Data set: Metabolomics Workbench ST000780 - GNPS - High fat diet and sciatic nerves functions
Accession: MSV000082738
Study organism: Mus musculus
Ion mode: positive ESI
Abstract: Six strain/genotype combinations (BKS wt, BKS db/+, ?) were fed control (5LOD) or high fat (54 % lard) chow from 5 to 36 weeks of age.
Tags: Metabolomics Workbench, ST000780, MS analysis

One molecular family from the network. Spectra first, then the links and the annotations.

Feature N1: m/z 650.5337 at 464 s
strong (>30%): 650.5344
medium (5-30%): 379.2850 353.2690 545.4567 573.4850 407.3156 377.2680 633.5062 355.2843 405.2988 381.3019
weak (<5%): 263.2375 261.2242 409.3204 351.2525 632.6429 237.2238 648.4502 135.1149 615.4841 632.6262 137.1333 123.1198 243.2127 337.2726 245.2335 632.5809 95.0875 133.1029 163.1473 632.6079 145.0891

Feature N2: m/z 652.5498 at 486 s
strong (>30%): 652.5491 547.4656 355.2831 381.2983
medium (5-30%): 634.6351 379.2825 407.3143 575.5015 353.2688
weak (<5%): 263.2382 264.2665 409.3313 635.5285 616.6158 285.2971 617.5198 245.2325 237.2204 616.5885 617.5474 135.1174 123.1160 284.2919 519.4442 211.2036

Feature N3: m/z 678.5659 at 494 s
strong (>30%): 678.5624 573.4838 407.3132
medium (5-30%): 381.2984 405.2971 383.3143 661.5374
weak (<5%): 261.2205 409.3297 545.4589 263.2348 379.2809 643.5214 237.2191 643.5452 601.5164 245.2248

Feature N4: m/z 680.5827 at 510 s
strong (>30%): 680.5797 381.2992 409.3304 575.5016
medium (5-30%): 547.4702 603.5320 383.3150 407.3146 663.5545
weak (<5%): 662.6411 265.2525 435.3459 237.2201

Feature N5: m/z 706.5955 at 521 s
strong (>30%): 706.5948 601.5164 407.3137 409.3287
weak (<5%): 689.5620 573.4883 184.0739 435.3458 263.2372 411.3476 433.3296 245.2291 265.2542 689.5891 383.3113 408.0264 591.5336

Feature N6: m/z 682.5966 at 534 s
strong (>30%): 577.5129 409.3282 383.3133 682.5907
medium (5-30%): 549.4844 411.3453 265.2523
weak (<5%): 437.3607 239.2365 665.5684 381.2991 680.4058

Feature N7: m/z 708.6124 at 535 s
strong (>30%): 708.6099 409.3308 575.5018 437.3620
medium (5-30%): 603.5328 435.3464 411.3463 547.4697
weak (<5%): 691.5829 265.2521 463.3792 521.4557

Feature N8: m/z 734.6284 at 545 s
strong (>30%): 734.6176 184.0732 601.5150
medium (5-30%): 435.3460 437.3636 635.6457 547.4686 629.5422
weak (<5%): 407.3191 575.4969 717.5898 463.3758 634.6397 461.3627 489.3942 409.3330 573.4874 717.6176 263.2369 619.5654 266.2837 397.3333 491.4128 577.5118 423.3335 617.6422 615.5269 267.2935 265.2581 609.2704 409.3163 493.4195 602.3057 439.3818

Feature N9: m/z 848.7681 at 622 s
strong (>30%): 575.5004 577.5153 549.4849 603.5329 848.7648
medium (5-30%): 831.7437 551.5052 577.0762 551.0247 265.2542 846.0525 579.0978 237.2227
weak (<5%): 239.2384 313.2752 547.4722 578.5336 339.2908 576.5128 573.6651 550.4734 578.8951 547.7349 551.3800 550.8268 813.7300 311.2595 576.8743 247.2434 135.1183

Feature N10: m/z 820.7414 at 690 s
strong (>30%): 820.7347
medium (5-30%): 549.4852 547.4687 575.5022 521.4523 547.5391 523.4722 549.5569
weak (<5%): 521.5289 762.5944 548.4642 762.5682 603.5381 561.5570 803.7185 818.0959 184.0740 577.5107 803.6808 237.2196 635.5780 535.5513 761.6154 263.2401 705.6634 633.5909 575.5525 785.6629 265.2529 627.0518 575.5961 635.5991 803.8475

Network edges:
N5 = N3 +C2H4 (28.0297)
N8 = N5 +C2H4 (28.0329)
N4 = N3 +H2 (2.0168)
N3 = N1 +C2H4 (28.0322)
N7 = N4 +C2H4 (28.0297)
N6 = N4 +H2 (2.0139)
N9 = N4 +C12H24 (168.1854)
N2 = N1 +H2 (2.0161)
N10 = N7 +C8H16 (112.1290)

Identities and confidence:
N5: Lipid: TG 40:3 (C43H76O6, [M+NH4]+).
N3: triacylglycerol; TG 38:3; C41H72O6; [M+NH4]+. Only the total of carbons and double bonds is known.
N8: Lipid: TG 42:3 (C45H80O6, [M+NH4]+). Sum composition; the individual chains are not resolved.
N4: [M+NH4]+ of TG 38:2, C41H74O6 (rule-based lipid annotation). Sum composition; the individual chains are not resolved.
N1: Likely formula C39H68O6 ([M+NH4]+, ion C39H72NO6+). Likely class: Glycerolipids.
N7: Lipid: TG 40:2 (C43H78O6, [M+NH4]+).
N6: Lipid: TG 38:1 (C41H76O6, [M+NH4]+).
N9: [M+NH4]+ of TG 50:2, C53H98O6 (rule-based lipid annotation).
N2: Level 3: TG 36:2 | C39H70O6 | [M+NH4]+.
N10: triacylglycerol; TG 48:2; C51H94O6; [M+NH4]+.
